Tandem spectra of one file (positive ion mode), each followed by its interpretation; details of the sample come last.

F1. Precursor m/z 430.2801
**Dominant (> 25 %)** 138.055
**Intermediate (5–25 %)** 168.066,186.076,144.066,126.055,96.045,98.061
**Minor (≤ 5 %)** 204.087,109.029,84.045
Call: Composition C22H40NO7+; not identified further. (p = 0.99). tR 434 s.
Ranked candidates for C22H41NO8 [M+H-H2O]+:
CCCCCCCCCCCC(O)CC(=O)OC1C(O)C(CO)OC(O)C1NC(C)=O (0.09)
other (0.91)
Peaks:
96.045 C5H6NO+
98.061 C5H8NO+
126.055 C6H8NO2+
138.055 C7H8NO2+
144.066 C6H10NO3+
168.066 C8H10NO3+
186.076 C8H12NO4+

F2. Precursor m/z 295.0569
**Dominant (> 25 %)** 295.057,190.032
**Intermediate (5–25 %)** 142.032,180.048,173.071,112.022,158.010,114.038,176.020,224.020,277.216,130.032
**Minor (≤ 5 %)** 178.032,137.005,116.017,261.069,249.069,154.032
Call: C13H15N2O2S2+; most likely C13H14N2O2S2 as [M+H]+. No structure assigned. (p = 0.94). tR 437 s.
Ranked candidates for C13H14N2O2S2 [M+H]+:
O=CC1CSC(C2CSC(c3ccccc3O)=N2)N1 (in silico) (0.20)
other (0.80)
Peaks:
112.022 C5H6NS+
114.038 C5H8NS+
116.017 C4H6NOS+
130.032 C5H8NOS+
137.005 C7H5OS+
142.032 C6H8NOS+
158.010 C6H8NS2+
173.071 C10H9N2O+
176.020 C6H10NOS2+
178.032 C9H8NOS+
180.048 C9H10NOS+
190.032 C10H8NOS+
224.020 C10H10NOS2+ (loss of C3H5NO)
261.069 C13H13N2O2S+ (loss of H2S)
295.057 C13H15N2O2S2+ precursor

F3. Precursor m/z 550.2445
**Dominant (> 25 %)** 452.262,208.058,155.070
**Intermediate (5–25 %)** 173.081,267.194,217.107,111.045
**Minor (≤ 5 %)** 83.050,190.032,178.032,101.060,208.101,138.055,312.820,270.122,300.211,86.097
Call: No confident match or formula. tR 438 s.

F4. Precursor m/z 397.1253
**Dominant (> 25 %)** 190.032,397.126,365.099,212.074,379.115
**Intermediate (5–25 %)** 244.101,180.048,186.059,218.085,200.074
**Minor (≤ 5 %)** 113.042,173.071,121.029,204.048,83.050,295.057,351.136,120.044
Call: C18H25N2O4S2+; most likely C18H24N2O4S2 as [M+H]+. No structure assigned. (p = 0.97). tR 441 s.
Ranked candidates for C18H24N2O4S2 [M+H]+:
COC(=O)C(C)(C)C(O)C1CSC(C2CSC(c3ccccc3O)=N2)N1 (in silico) (0.06)
COC(=O)C(C)CC(O)C1CSC(C2CSC(c3ccccc3O)=N2)N1 (in silico) (0.05)
COC(=O)CCCC(O)C1CSC(C2CSC(c3ccccc3O)=N2)N1 (in silico) (0.03)
other (0.86)
Peaks:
113.042 C6H9S+
173.071 C10H9N2O+
180.048 C9H10NOS+
186.059 C8H12NO2S+
190.032 C10H8NOS+
200.074 C9H14NO2S+
212.074 C10H14NO2S+
218.085 C9H16NO3S+
244.101 C11H18NO3S+
365.099 C17H21N2O3S2+ (loss of CH4O)
379.115 C18H23N2O3S2+ (loss of H2O)
397.126 C18H25N2O4S2+ precursor

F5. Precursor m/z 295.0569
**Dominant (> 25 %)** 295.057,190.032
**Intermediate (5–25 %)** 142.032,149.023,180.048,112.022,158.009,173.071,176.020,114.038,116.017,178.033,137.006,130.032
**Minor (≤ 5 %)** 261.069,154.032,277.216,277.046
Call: C13H15N2O2S2+; most likely C13H14N2O2S2 as [M+H]+. No structure assigned. (p = 0.93). tR 443 s.
Ranked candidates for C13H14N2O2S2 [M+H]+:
O=CC1CSC(C2CSC(c3ccccc3O)=N2)N1 (in silico) (0.20)
other (0.80)
Peaks:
112.022 C5H6NS+
114.038 C5H8NS+
116.017 C4H6NOS+
130.032 C5H8NOS+
137.006 C7H5OS+
142.032 C6H8NOS+
154.032 C7H8NOS+
158.009 C6H8NS2+
173.071 C10H9N2O+
176.020 C6H10NOS2+
178.033 C9H8NOS+
180.048 C9H10NOS+
190.032 C10H8NOS+
261.069 C13H13N2O2S+ (loss of H2S)
295.057 C13H15N2O2S2+ precursor

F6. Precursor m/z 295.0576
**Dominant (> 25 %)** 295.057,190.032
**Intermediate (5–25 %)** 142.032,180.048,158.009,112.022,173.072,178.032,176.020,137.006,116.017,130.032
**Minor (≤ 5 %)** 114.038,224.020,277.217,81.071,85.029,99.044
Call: C13H15N2O2S2+; most likely C13H14N2O2S2 as [M+H]+. No structure assigned. (p = 0.91). tR 455 s.
Ranked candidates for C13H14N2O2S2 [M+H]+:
O=CC1CSC(C2CSC(c3ccccc3O)=N2)N1 (in silico) (0.20)
other (0.80)
Peaks:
81.071 C6H9+
85.029 C4H5O2+
99.044 C5H7O2+
112.022 C5H6NS+
114.038 C5H8NS+
116.017 C4H6NOS+
130.032 C5H8NOS+
137.006 C7H5OS+
142.032 C6H8NOS+
158.009 C6H8NS2+
173.072 C10H9N2O+
176.020 C6H10NOS2+
178.032 C9H8NOS+
180.048 C9H10NOS+
190.032 C10H8NOS+
224.020 C10H10NOS2+ (loss of C3H5NO)
295.057 C13H15N2O2S2+ precursor

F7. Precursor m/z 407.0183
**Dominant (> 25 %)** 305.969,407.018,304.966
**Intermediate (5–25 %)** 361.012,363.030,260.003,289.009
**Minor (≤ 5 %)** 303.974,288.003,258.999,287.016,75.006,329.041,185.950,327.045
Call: Unknown. tR 455 s.

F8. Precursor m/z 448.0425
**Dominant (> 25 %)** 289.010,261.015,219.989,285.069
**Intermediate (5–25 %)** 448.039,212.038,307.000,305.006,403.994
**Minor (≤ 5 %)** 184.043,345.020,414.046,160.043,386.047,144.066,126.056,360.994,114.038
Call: C19H18N3O4S3+; most likely C19H17N3O4S3 as [M+H]+. No structure assigned. (p = 0.95). tR 455 s.
Peaks:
184.043 C8H10NO2S+
212.038 C9H10NO3S+
219.989 C10H6NOS2+
261.015 C12H9N2OS2+
285.069 C15H13N2O2S+
289.010 C13H9N2O2S2+
305.006 C13H9N2O3S2+
345.020 C16H13N2OS3+

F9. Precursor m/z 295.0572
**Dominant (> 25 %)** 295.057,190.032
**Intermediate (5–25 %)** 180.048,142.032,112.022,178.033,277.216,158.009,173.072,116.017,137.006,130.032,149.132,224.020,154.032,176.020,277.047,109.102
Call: C13H15N2O2S2+; most likely C13H14N2O2S2 as [M+H]+. No structure assigned. (p = 0.90). tR 464 s.
Ranked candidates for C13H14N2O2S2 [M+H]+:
O=CC1CSC(C2CSC(c3ccccc3O)=N2)N1 (in silico) (0.20)
other (0.80)
Peaks:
112.022 C5H6NS+
116.017 C4H6NOS+
130.032 C5H8NOS+
137.006 C7H5OS+
142.032 C6H8NOS+
154.032 C7H8NOS+
158.009 C6H8NS2+
173.072 C10H9N2O+
176.020 C6H10NOS2+
178.033 C9H8NOS+
180.048 C9H10NOS+
190.032 C10H8NOS+
224.020 C10H10NOS2+ (loss of C3H5NO)
277.047 C13H13N2OS2+ (loss of H2O)
295.057 C13H15N2O2S2+ precursor

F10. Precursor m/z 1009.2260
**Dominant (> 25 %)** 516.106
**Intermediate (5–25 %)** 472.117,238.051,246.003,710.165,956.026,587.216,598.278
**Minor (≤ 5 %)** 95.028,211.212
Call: Unassigned. tR 466 s.

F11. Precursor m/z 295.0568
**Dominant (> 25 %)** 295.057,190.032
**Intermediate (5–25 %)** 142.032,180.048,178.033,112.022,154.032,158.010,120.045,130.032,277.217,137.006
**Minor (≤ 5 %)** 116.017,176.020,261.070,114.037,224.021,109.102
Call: C13H15N2O2S2+; most likely C13H14N2O2S2 as [M+H]+. No structure assigned. (p = 0.93). tR 469 s.
Ranked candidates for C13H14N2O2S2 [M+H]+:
O=CC1CSC(C2CSC(c3ccccc3O)=N2)N1 (in silico) (0.20)
other (0.80)
Peaks:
112.022 C5H6NS+
114.037 C5H8NS+
116.017 C4H6NOS+
120.045 C7H6NO+
130.032 C5H8NOS+
137.006 C7H5OS+
142.032 C6H8NOS+
154.032 C7H8NOS+
158.010 C6H8NS2+
176.020 C6H10NOS2+
178.033 C9H8NOS+
180.048 C9H10NOS+
190.032 C10H8NOS+
224.021 C10H10NOS2+ (loss of C3H5NO)
261.070 C13H13N2O2S+ (loss of H2S)
295.057 C13H15N2O2S2+ precursor

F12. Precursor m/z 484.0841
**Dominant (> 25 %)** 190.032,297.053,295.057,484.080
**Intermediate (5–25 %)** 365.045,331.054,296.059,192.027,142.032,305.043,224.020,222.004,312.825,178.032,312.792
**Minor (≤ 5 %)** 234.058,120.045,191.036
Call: No confident match or formula. tR 470 s.

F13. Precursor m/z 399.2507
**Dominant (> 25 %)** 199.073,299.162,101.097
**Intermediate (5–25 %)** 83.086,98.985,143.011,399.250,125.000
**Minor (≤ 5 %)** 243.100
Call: [M+H]+, C18H39O7P, CCCCOCCOP(=O)(OCCOCCCC)OCCOCCCC, Tri(butoxyethyl)phosphate [level 2]. tR 473 s.
Peaks:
83.086 C6H11+
98.985 H4O4P+
101.097 C6H13O+
125.000 C2H6O4P+
143.011 C2H8O5P+
199.073 C6H16O5P+
243.100 C8H20O6P+
299.162 C12H28O6P+
399.250 C18H40O7P+ precursor

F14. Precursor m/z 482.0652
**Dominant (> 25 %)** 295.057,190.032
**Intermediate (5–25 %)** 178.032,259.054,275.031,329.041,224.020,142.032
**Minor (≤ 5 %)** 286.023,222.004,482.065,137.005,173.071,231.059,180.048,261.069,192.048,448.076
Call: No confident match or formula. tR 474 s.

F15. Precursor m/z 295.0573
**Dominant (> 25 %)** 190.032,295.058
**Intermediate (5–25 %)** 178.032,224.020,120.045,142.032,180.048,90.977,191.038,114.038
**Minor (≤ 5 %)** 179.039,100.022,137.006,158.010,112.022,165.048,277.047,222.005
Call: C13H15N2O2S2+; most likely C13H14N2O2S2 as [M+H]+. No structure assigned. (p = 0.92). tR 480 s.
Ranked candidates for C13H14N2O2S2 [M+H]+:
O=CC1CSC(C2CSC(c3ccccc3O)=N2)N1 (in silico) (0.20)
other (0.80)
Peaks:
100.022 C4H6NS+
112.022 C5H6NS+
114.038 C5H8NS+
120.045 C7H6NO+
137.006 C7H5OS+
142.032 C6H8NOS+
158.010 C6H8NS2+
178.032 C9H8NOS+
180.048 C9H10NOS+
190.032 C10H8NOS+
224.020 C10H10NOS2+ (loss of C3H5NO)
295.058 C13H15N2O2S2+ precursor

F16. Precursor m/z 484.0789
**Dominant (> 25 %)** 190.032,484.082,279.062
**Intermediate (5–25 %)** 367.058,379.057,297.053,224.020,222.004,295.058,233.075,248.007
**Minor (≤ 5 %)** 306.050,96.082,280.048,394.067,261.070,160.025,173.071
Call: No confident match or formula. tR 487 s.

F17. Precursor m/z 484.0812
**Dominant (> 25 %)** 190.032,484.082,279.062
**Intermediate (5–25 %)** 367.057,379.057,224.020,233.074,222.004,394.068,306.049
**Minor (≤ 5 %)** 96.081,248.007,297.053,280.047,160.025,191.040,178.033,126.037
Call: Not annotated. tR 488 s.

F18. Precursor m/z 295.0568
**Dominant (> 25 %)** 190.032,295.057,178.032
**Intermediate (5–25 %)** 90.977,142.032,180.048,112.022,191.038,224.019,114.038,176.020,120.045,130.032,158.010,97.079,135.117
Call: C13H15N2O2S2+; most likely C13H14N2O2S2 as [M+H]+. No structure assigned. (p = 0.91). tR 489 s.
Ranked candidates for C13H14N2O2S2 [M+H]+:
O=CC1CSC(C2CSC(c3ccccc3O)=N2)N1 (in silico) (0.20)
other (0.80)
Peaks:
112.022 C5H6NS+
114.038 C5H8NS+
120.045 C7H6NO+
130.032 C5H8NOS+
135.117 C10H15+
142.032 C6H8NOS+
158.010 C6H8NS2+
176.020 C6H10NOS2+
178.032 C9H8NOS+
180.048 C9H10NOS+
190.032 C10H8NOS+
224.019 C10H10NOS2+ (loss of C3H5NO)
295.057 C13H15N2O2S2+ precursor

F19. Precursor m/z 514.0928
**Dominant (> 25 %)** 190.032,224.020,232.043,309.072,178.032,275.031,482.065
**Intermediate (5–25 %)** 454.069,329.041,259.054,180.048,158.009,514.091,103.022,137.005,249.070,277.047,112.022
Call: C24H24N3O4S3+; most likely C24H23N3O4S3 as [M+H]+. No structure assigned. (p = 0.99). tR 491 s.
Peaks:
103.022 C4H7OS+
112.022 C5H6NS+
137.005 C7H5OS+
158.009 C6H8NS2+
178.032 C9H8NOS+
180.048 C9H10NOS+
190.032 C10H8NOS+
224.020 C10H10NOS2+
275.031 C13H11N2OS2+
277.047 C13H13N2OS2+
329.041 C16H13N2O2S2+
482.065 C23H20N3O3S3+ (loss of CH4O)
514.091 C24H24N3O4S3+ precursor

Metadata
Species: Escherichia coli
Mass spectrometer: Q Exactive
Preparation in this study: Culture extracts and standards analysed by LC-MS on a Q Exactive, native mode or chelomics mode with post-column metal (Fe, Cu, Zn) addition.
Material: culture extract
Treatment: domoic acid
Strain: Nissle
Method: chelomics
Title: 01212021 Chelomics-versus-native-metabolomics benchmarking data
